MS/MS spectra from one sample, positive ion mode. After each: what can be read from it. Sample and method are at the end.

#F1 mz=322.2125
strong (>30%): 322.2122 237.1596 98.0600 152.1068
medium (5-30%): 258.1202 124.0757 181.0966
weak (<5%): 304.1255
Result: C17H28N3O3+; most likely C17H27N3O3 as [M+H]+. No structure assigned. (p = 0.72). Elutes at 2.5 min.
Peak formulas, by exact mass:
  322.2122 C17H28N3O3+ precursor
  237.1596 C13H21N2O2+ loss of C4H7NO
  181.0966 C9H13N2O2+
  152.1068 C9H14NO+
  124.0757 C7H10NO+
  98.0600 C5H8NO+

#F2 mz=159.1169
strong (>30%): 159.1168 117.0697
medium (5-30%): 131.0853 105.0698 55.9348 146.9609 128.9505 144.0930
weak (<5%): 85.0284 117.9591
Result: Composition C12H15+; not identified further. (p = 0.99). Elutes at 2.5 min.
Peak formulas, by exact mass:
  159.1168 C12H15+ precursor
  144.0930 C11H12+•
  131.0853 C10H11+ loss of C2H4
  117.0697 C9H9+ loss of C3H6
  105.0698 C8H9+ loss of C4H6
Structure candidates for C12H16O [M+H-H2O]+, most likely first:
  4% 2,2,3-trimethyl-1,3-dihydroinden-1-ol, CC1c2ccccc2C(O)C1(C)C
  4% 4,4-dimethyl-2,3-dihydro-1H-naphthalen-1-ol, CC1(C)CCC(O)c2ccccc21
  4% 7-methyl-6,7,8,9-tetrahydro-5H-benzo[7]annulen-5-ol, CC1CCc2ccccc2C(O)C1
  3% 1,2-dimethyl-3,4-dihydro-2H-naphthalen-1-ol, CC1CCc2ccccc2C1(C)O
  85% none of these

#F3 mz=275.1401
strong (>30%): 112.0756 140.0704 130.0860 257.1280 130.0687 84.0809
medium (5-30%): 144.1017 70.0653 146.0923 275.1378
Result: C15H19N2O3+; most likely C15H18N2O3 as [M+H]+. No structure assigned. (p = 0.93). Elutes at 2.5 min.
Peak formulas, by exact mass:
  275.1378 C15H19N2O3+ precursor
  257.1280 C15H17N2O2+ loss of H2O
  144.1017 C7H14NO2+
  140.0704 C7H10NO2+
  130.0860 C6H12NO2+
  112.0756 C6H10NO+
  84.0809 C5H10N+
  70.0653 C4H8N+
Structure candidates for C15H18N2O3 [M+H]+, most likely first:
  10% O=C(O)CCCCNCC(=O)c1c[nH]c2ccccc12 (in silico)
  90% none of these

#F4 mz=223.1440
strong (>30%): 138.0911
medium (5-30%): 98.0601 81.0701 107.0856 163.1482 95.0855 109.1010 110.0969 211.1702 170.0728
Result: Composition C12H19N2O2+; not identified further. (p = 0.99). Elutes at 2.3 min.
Peak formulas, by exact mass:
  138.0911 C8H12NO+ loss of C4H7NO
  110.0969 C7H12N+
  109.1010 C8H13+
  107.0856 C8H11+
  98.0601 C5H8NO+
  95.0855 C7H11+
  81.0701 C6H9+

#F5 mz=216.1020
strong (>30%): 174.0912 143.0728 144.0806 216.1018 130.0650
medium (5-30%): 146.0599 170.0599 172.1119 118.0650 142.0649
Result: Composition C13H14NO2+; not identified further. Likely class: Indoles and derivatives. (p = 1.00). Elutes at 3.0 min.
Peak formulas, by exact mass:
  216.1018 C13H14NO2+ precursor
  174.0912 C11H12NO+ loss of C2H2O
  172.1119 C12H14N+ loss of CO2
  170.0599 C11H8NO+ loss of C2H6O
  146.0599 C9H8NO+ loss of C4H6O
  144.0806 C10H10N+ loss of C3H4O2
  143.0728 C10H9N+•
  142.0649 C10H8N+ loss of C3H6O2
  130.0650 C9H8N+ loss of C4H6O2
  118.0650 C8H8N+ loss of C5H6O2

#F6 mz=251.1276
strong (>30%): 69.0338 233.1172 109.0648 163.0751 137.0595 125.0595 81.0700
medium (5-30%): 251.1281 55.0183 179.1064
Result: Composition C14H19O4+; not identified further. (p = 0.99). Elutes at 2.6 min.
Peak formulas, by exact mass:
  251.1281 C14H19O4+ precursor
  233.1172 C14H17O3+ loss of H2O
  179.1064 C11H15O2+ loss of C3H4O2
  163.0751 C10H11O2+ loss of C4H8O2
  137.0595 C8H9O2+
  125.0595 C7H9O2+
  109.0648 C7H9O+
  81.0700 C6H9+
  69.0338 C4H5O+
  55.0183 C3H3O+

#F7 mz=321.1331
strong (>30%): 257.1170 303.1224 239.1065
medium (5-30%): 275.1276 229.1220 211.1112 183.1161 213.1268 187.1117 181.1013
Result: C17H21O6+; most likely C17H20O6 as [M+H]+. No structure assigned. (p = 0.97). Elutes at 2.6 min.
Peak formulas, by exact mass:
  303.1224 C17H19O5+ loss of H2O
  275.1276 C16H19O4+ loss of CH2O2
  257.1170 C16H17O3+ loss of CH2O2 + H2O
  239.1065 C16H15O2+ loss of CH6O4
  229.1220 C15H17O2+ loss of C2H4O4
  213.1268 C15H17O+
  211.1112 C15H15O+
  187.1117 C13H15O+
  183.1161 C14H15+
  181.1013 C14H13+
Structure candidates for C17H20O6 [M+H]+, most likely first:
  7% CC12C(=O)OC3CC4=C(O)C(=O)CCC4C4(CCC1(O)OC4)C32
  4% CCC1OC(=O)C2=C1CC1OC(=O)C3(C)C(O)C4OC4C2(C)C13
  89% none of these

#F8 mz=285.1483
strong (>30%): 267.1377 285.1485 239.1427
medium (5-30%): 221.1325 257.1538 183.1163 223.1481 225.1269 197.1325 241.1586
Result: Composition C18H21O3+; not identified further. (p = 1.00). Elutes at 3.0 min.
Peak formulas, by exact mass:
  285.1485 C18H21O3+ precursor
  267.1377 C18H19O2+ loss of H2O
  257.1538 C17H21O2+ loss of CO
  241.1586 C17H21O+ loss of CO2
  239.1427 C17H19O+ loss of CH2O2
  225.1269 C16H17O+ loss of C2H4O2
  223.1481 C17H19+ loss of CH2O3
  221.1325 C17H17+ loss of CH2O2 + H2O
  197.1325 C15H17+ loss of C3H4O3
  183.1163 C14H15+

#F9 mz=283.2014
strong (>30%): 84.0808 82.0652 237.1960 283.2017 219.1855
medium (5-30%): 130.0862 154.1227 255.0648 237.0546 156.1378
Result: Composition C15H27N2O3+; not identified further. (p = 0.96). Elutes at 3.0 min.
Peak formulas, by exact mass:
  283.2017 C15H27N2O3+ precursor
  237.1960 C14H25N2O+ loss of CH2O2
  219.1855 C14H23N2+ loss of CH2O2 + H2O
  156.1378 C9H18NO+
  154.1227 C9H16NO+
  130.0862 C6H12NO2+
  84.0808 C5H10N+
  82.0652 C5H8N+

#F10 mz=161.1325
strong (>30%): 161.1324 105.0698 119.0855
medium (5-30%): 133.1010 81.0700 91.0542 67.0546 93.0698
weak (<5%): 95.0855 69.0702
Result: Composition C12H17+; not identified further. (p = 0.99). Elutes at 2.9 min.
Peak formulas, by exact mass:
  161.1324 C12H17+ precursor
  133.1010 C10H13+ loss of C2H4
  119.0855 C9H11+ loss of C3H6
  105.0698 C8H9+ loss of C4H8
  95.0855 C7H11+ loss of C5H6
  93.0698 C7H9+ loss of C5H8
  91.0542 C7H7+ loss of C5H10
  81.0700 C6H9+ loss of C6H8
  69.0702 C5H9+ loss of C7H8
  67.0546 C5H7+ loss of C7H10

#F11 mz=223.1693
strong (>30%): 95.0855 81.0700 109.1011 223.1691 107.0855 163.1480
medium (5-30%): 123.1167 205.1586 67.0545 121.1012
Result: Composition C14H23O2+; not identified further. (p = 1.00). Elutes at 2.6 min.
Peak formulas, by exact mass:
  223.1691 C14H23O2+ precursor
  205.1586 C14H21O+ loss of H2O
  163.1480 C12H19+ loss of C2H4O2
  123.1167 C9H15+
  109.1011 C8H13+
  107.0855 C8H11+
  95.0855 C7H11+
  81.0700 C6H9+
  67.0545 C5H7+

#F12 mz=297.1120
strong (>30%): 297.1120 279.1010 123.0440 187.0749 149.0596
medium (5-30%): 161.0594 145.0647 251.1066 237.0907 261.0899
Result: Composition C18H17O4+; not identified further. (p = 1.00). Elutes at 2.7 min.
Peak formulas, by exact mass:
  297.1120 C18H17O4+ precursor
  279.1010 C18H15O3+ loss of H2O
  261.0899 C18H13O2+ loss of 2 H2O
  251.1066 C17H15O2+ loss of CH2O2
  237.0907 C16H13O2+ loss of C2H4O2
  187.0749 C12H11O2+
  161.0594 C10H9O2+
  149.0596 C9H9O2+
  145.0647 C10H9O+
  123.0440 C7H7O2+

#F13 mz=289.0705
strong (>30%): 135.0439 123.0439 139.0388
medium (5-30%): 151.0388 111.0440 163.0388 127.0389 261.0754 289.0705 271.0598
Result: Composition C15H13O6+; not identified further. (p = 1.00). Elutes at 3.0 min.
Peak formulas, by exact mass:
  289.0705 C15H13O6+ precursor
  271.0598 C15H11O5+ loss of H2O
  261.0754 C14H13O5+ loss of CO
  163.0388 C9H7O3+
  151.0388 C8H7O3+
  139.0388 C7H7O3+
  135.0439 C8H7O2+
  127.0389 C6H7O3+
  123.0439 C7H7O2+
  111.0440 C6H7O2+

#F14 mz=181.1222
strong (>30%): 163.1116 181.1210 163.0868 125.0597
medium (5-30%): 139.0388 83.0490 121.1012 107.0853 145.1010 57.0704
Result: Composition C11H17O2+; not identified further. Possibly formed in the source. (p = 1.00). Elutes at 2.7 min.
Peak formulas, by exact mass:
  181.1210 C11H17O2+ precursor
  163.1116 C11H15O+ loss of H2O
  145.1010 C11H13+ loss of 2 H2O
  125.0597 C7H9O2+ loss of C4H8
  107.0853 C8H11+ loss of C3H6O2
  83.0490 C5H7O+ loss of C6H10O
  57.0704 C4H9+

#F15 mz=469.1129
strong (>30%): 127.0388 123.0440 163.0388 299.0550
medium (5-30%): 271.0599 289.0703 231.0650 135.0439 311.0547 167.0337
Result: C24H21O10+; most likely C24H20O10 as [M+H]+. No structure assigned. Likely class: Flavonoids. (p = 0.92). Elutes at 3.0 min.
Peak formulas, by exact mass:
  311.0547 C17H11O6+
  299.0550 C16H11O6+
  289.0703 C15H13O6+
  271.0599 C15H11O5+
  231.0650 C13H11O4+
  167.0337 C8H7O4+
  163.0388 C9H7O3+
  135.0439 C8H7O2+
  127.0388 C6H7O3+
  123.0440 C7H7O2+

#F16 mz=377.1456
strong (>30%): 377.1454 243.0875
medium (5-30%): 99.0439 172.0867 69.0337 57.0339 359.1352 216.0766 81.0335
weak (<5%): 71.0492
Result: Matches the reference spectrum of Riboflavin. Formula C17H20N4O6, ion [M+H]+, structure Cc1cc2nc3c(=O)[nH]c(=O)nc-3n(CC(O)C(O)C(O)CO)c2cc1C. Belongs to Pteridines and derivatives. Elutes at 2.5 min.
Peak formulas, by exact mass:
  377.1454 C17H21N4O6+ precursor
  359.1352 C17H19N4O5+ loss of H2O
  243.0875 C12H11N4O2+ (piece *n1c2nc(=O)[nH]c(=O)c-2nc2cc(C)c(C)cc21)
  216.0766 C11H10N3O2+
  172.0867 C10H10N3+
  99.0439 C5H7O2+
  81.0335 C5H5O+
  71.0492 C4H7O+
  69.0337 C4H5O+
  57.0339 C3H5O+

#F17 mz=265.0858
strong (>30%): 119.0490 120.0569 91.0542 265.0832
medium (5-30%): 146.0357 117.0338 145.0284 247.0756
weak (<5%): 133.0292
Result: Composition C17H13O3+; not identified further. (p = 0.98). Elutes at 2.7 min.
Peak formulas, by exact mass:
  265.0832 C17H13O3+ precursor
  247.0756 C17H11O2+ loss of H2O
  146.0357 C9H6O2+•
  145.0284 C9H5O2+
  133.0292 C8H5O2+
  120.0569 C8H8O+•
  119.0490 C8H7O+
  117.0338 C8H5O+
  91.0542 C7H7+

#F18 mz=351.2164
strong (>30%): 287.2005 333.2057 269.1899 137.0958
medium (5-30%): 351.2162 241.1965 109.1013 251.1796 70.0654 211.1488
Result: Precursor ion composition C20H31O5+; no structure assigned. Elutes at 3.1 min.
Peak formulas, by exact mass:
  351.2162 C20H31O5+ precursor
  333.2057 C20H29O4+ loss of H2O
  287.2005 C19H27O2+ loss of CH2O2 + H2O
  269.1899 C19H25O+ loss of CH6O4
  251.1796 C19H23+
  137.0958 C9H13O+
  109.1013 C8H13+

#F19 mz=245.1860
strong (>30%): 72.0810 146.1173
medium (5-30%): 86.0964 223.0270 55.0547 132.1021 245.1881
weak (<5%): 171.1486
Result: C12H25N2O3+; most likely C12H24N2O3 as [M+H]+. No structure assigned. Likely class: Carboxylic acids and derivatives. (p = 0.97). Elutes at 2.7 min.
Peak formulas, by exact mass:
  245.1881 C12H25N2O3+ precursor
  171.1486 C9H19N2O+ loss of C3H6O2
  146.1173 C7H16NO2+ loss of C5H9NO
  132.1021 C6H14NO2+
  86.0964 C5H12N+
  72.0810 C4H10N+
  55.0547 C4H7+

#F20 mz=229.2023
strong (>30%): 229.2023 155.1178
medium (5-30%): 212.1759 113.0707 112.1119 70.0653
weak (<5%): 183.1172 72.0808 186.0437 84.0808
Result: C11H25N4O+; most likely C11H24N4O as [M+H]+. No structure assigned. (p = 0.92). Elutes at 2.7 min.
Peak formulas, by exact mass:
  229.2023 C11H25N4O+ precursor
  212.1759 C11H22N3O+ loss of NH3
  155.1178 C8H15N2O+ loss of C3H10N2
  113.0707 C5H9N2O+
  112.1119 C7H14N+
  84.0808 C5H10N+
  72.0808 C4H10N+
  70.0653 C4H8N+
Structure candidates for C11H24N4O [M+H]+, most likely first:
  15% NCCCNCCCCN1CCCNC1=O (in silico)
  3% N-(3-aminopropyl)-N'-(3-isocyanatopropyl)butane-1,4-diamine, NCCCNCCCCNCCCN=C=O
  82% none of these

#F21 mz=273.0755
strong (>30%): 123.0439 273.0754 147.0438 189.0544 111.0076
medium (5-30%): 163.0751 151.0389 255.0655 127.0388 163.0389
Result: Composition C15H13O5+; not identified further. (p = 1.00). Elutes at 2.8 min.
Peak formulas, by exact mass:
  273.0754 C15H13O5+ precursor
  255.0655 C15H11O4+ loss of H2O
  189.0544 C11H9O3+ loss of C4H4O2
  163.0389 C9H7O3+
  151.0389 C8H7O3+
  147.0438 C9H7O2+
  127.0388 C6H7O3+
  123.0439 C7H7O2+
  111.0076 C5H3O3+

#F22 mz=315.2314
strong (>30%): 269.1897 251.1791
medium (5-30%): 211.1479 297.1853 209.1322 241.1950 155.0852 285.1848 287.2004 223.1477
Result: Composition C21H31O2+; not identified further. (p = 1.00). Elutes at 3.1 min.
Peak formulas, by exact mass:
  287.2004 C19H27O2+ loss of C2H4
  285.1848 C19H25O2+ loss of C2H6
  269.1897 C19H25O+ loss of C2H6O
  251.1791 C19H23+ loss of C2H8O2
  241.1950 C18H25+ loss of C3H6O2
  211.1479 C16H19+
  155.0852 C12H11+
Structure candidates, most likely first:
  16% 16-Dehydropregnenolone, CC(=O)C1=CCC2C3CC=C4CC(O)CCC4(C)C3CCC12C as [M+H]+
  6% 17alpha-hydroxypregnenolone, CC(=O)C1(O)CCC2C3CC=C4CC(O)CCC4(C)C3CCC21C as [M+H-H2O]+
  5% Tetrahydrocorticosterone, CC12CC(O)C3C(CCC4CC(O)CCC43C)C1CCC2C(=O)CO as [M+H-2H2O]+
  73% none of these

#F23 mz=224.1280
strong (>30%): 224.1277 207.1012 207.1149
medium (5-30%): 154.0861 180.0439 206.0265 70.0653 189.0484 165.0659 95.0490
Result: Composition C12H18NO3+; not identified further. (p = 0.96). Elutes at 2.4 min.
Peak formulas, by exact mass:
  224.1277 C12H18NO3+ precursor
  207.1012 C12H15O3+ loss of NH3
  154.0861 C8H12NO2+ loss of C4H6O
  95.0490 C6H7O+
  70.0653 C4H8N+

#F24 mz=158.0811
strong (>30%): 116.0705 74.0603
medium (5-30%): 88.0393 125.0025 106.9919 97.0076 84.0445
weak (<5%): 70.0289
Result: Composition C7H12NO3+; not identified further. (p = 1.00). Elutes at 2.8 min.
Peak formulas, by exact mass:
  116.0705 C5H10NO2+ loss of C2H2O
  88.0393 C3H6NO2+ loss of C4H6O
  84.0445 C4H6NO+ loss of C3H6O2
  74.0603 C3H8NO+ loss of C4H4O2
  70.0289 C3H4NO+ loss of C4H8O2

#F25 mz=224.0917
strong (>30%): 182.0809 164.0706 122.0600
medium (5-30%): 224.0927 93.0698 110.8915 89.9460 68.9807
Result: C11H14NO4+; most likely C11H13NO4 as [M+H]+. No structure assigned. Likely class: Phenylpropanoic acids. (p = 0.97). Elutes at 2.3 min.
Peak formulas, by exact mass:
  224.0927 C11H14NO4+ precursor
  182.0809 C9H12NO3+ loss of C2H2O
  164.0706 C9H10NO2+ loss of C2H4O2
  122.0600 C7H8NO+
  93.0698 C7H9+
Structure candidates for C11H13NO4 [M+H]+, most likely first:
  26% 3-(3-acetamido-4-hydroxyphenyl)propanoic acid, CC(=O)Nc1cc(CCC(=O)O)ccc1O
  74% none of these

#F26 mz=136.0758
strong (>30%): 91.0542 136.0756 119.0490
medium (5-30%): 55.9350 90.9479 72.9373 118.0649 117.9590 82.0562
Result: Composition C8H10NO+; not identified further. (p = 1.00). Elutes at 1.3 min.
Peak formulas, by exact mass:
  136.0756 C8H10NO+ precursor
  119.0490 C8H7O+ loss of NH3
  118.0649 C8H8N+ loss of H2O
  91.0542 C7H7+ loss of CH3NO

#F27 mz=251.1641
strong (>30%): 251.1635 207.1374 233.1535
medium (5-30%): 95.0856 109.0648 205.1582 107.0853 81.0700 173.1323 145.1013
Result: Composition C15H23O3+; not identified further. (p = 1.00). Elutes at 2.4 min.
Peak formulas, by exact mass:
  251.1635 C15H23O3+ precursor
  233.1535 C15H21O2+ loss of H2O
  207.1374 C13H19O2+ loss of C2H4O
  205.1582 C14H21O+ loss of CH2O2
  173.1323 C13H17+ loss of C2H6O3
  145.1013 C11H13+
  109.0648 C7H9O+
  107.0853 C8H11+
  95.0856 C7H11+
  81.0700 C6H9+

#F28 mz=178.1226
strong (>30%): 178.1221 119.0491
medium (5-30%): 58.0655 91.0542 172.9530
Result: Composition C11H16NO+; not identified further. Likely class: Benzene and substituted derivatives. (p = 1.00). Elutes at 2.2 min.
Peak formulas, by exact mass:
  178.1221 C11H16NO+ precursor
  119.0491 C8H7O+ loss of C3H9N
  91.0542 C7H7+ loss of C4H9NO
  58.0655 C3H8N+
Structure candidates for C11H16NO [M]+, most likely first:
  34% (3-formylphenyl)methyl-trimethylazanium, C[N+](C)(C)Cc1cccc(C=O)c1
  27% (2-formylphenyl)methyl-trimethylazanium, C[N+](C)(C)Cc1ccccc1C=O
  16% trimethyl(phenacyl)azanium, C[N+](C)(C)CC(=O)c1ccccc1
  4% (4-formylphenyl)methyl-trimethylazanium, C[N+](C)(C)Cc1ccc(C=O)cc1
  19% none of these

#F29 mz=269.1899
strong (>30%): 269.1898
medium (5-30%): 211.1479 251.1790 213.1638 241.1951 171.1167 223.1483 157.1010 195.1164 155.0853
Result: Composition C19H25O+; not identified further. (p = 1.00). Elutes at 3.1 min.
Peak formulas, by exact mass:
  269.1898 C19H25O+ precursor
  251.1790 C19H23+ loss of H2O
  241.1951 C18H25+ loss of CO
  223.1483 C17H19+ loss of C2H6O
  213.1638 C16H21+ loss of C3H4O
  211.1479 C16H19+ loss of C3H6O
  195.1164 C15H15+ loss of C4H10O
  171.1167 C13H15+ loss of C6H10O
  157.1010 C12H13+
  155.0853 C12H11+

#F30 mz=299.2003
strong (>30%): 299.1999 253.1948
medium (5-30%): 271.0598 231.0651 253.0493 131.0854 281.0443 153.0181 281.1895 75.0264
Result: Composition C20H27O2+; not identified further. (p = 0.99). Elutes at 3.0 min.
Peak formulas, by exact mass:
  299.1999 C20H27O2+ precursor
  281.1895 C20H25O+ loss of H2O
  253.1948 C19H25+ loss of CH2O2
  131.0854 C10H11+
Structure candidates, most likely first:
  10% 5,6-epoxyretinoate, CC(C=CC12OC1(C)CCCC2(C)C)=CC=CC(C)=CC(=O)O as [M+H-H2O]+
  5% Phomactin B2, C=C1C2=CC(O)C(C)C1(C)CCC(C)=CCCC1(C)OC1C2=O as [M+H-H2O]+
  4% CC12CC=C3C(CC(O)C4C=CC(C=O)=CC34C)C1CCC2 as [M+H]+
  81% none of these

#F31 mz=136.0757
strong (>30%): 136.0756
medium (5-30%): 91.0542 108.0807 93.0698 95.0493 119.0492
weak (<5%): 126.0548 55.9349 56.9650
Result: Composition C8H10NO+; not identified further. Possibly formed in the source. (p = 1.00). Elutes at 2.8 min.
Peak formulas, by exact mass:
  136.0756 C8H10NO+ precursor
  119.0492 C8H7O+ loss of NH3
  108.0807 C7H10N+ loss of CO
  95.0493 C6H7O+ loss of C2H3N
  93.0698 C7H9+ loss of HNCO
  91.0542 C7H7+ loss of CH3NO

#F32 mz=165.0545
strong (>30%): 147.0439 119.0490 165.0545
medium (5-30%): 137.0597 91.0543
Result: Composition C9H9O3+; not identified further. (p = 1.00). Elutes at 2.8 min.
Peak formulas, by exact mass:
  165.0545 C9H9O3+ precursor
  147.0439 C9H7O2+ loss of H2O
  137.0597 C8H9O2+ loss of CO
  119.0490 C8H7O+ loss of CH2O2
  91.0543 C7H7+ loss of C2H2O3

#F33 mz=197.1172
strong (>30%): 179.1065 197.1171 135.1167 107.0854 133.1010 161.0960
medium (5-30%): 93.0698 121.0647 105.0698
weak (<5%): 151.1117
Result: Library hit: Loliolide; C11H16O3; [M+H]+; CC1(C)CC(O)CC2(C)OC(=O)C=C12. Elutes at 3.0 min.
Peak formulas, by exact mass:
  197.1171 C11H17O3+ precursor
  179.1065 C11H15O2+ loss of H2O
  161.0960 C11H13O+ loss of 2 H2O
  151.1117 C10H15O+ loss of CH2O2
  135.1167 C10H15+ loss of CH2O3
  133.1010 C10H13+ loss of CH2O2 + H2O
  121.0647 C8H9O+ loss of C3H8O2
  107.0854 C8H11+ loss of C3H6O3
  105.0698 C8H9+ loss of C3H8O3
  93.0698 C7H9+

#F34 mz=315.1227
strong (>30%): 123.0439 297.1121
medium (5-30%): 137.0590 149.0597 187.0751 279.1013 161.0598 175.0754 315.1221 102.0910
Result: C18H19O5+; most likely C18H18O5 as [M+H]+. No structure assigned. (p = 0.75). Elutes at 2.5 min.
Peak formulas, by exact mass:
  315.1221 C18H19O5+ precursor
  297.1121 C18H17O4+ loss of H2O
  279.1013 C18H15O3+ loss of 2 H2O
  187.0751 C12H11O2+
  175.0754 C11H11O2+
  161.0598 C10H9O2+
  149.0597 C9H9O2+
  137.0590 C8H9O2+
  123.0439 C7H7O2+

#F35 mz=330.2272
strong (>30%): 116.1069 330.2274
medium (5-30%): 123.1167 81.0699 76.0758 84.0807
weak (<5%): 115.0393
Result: C17H32NO5+; most likely C17H31NO5 as [M+H]+. No structure assigned. Likely class: Fatty Acyls. (p = 0.96). Elutes at 2.6 min.
Peak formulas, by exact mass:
  330.2274 C17H32NO5+ precursor
  123.1167 C9H15+
  116.1069 C6H14NO+
  115.0393 C5H7O3+
  84.0807 C5H10N+
  81.0699 C6H9+
  76.0758 C3H10NO+
Structure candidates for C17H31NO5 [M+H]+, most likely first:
  9% COCCN1C(C)(C)CC(OC(=O)CCCC(=O)O)CC1(C)C (in silico)
  6% COCCN1C(C)(C)CC(OC(=O)CCC(=O)OC)CC1(C)C (in silico)
  85% none of these

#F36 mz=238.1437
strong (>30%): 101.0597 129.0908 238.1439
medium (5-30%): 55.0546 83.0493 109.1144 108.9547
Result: Composition C13H20NO3+; not identified further. (p = 0.99). Elutes at 2.5 min.
Peak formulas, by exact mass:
  238.1439 C13H20NO3+ precursor
  129.0908 C7H13O2+
  101.0597 C5H9O2+
  83.0493 C5H7O+
  55.0546 C4H7+

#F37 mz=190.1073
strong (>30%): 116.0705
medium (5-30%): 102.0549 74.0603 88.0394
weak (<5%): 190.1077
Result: Composition C8H16NO4+; not identified further. Likely class: Carboxylic acids and derivatives. (p = 1.00). Elutes at 2.8 min.
Peak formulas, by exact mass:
  190.1077 C8H16NO4+ precursor
  116.0705 C5H10NO2+ loss of C3H6O2
  102.0549 C4H8NO2+ loss of C4H8O2
  88.0394 C3H6NO2+
  74.0603 C3H8NO+

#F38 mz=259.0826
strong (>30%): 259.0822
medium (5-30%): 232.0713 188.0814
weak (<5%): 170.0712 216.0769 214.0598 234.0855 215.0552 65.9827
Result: C12H11N4O3+; most likely C12H10N4O3 as [M+H]+. No structure assigned. Likely class: Pteridines and derivatives. (p = 0.98). Elutes at 2.4 min.
Peak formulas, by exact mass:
  259.0822 C12H11N4O3+ precursor
  232.0713 C11H10N3O3+ loss of HCN
  216.0769 C11H10N3O2+ loss of HNCO
  188.0814 C10H10N3O+ loss of C2HNO2
  170.0712 C10H8N3+ loss of C2H3NO3
Structure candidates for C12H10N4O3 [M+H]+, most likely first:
  10% 8-methoxy-7-methyl-1H-benzo[g]pteridine-2,4-dione, COc1cc2nc3[nH]c(=O)[nH]c(=O)c3nc2cc1C
  7% 11-hydroxylumichrome, Cc1cc2nc3[nH]c(=O)[nH]c(=O)c3nc2cc1CO
  83% none of these

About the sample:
Source given for the study: environmental samples
Mass spectrometer: Q Exactive
Preparation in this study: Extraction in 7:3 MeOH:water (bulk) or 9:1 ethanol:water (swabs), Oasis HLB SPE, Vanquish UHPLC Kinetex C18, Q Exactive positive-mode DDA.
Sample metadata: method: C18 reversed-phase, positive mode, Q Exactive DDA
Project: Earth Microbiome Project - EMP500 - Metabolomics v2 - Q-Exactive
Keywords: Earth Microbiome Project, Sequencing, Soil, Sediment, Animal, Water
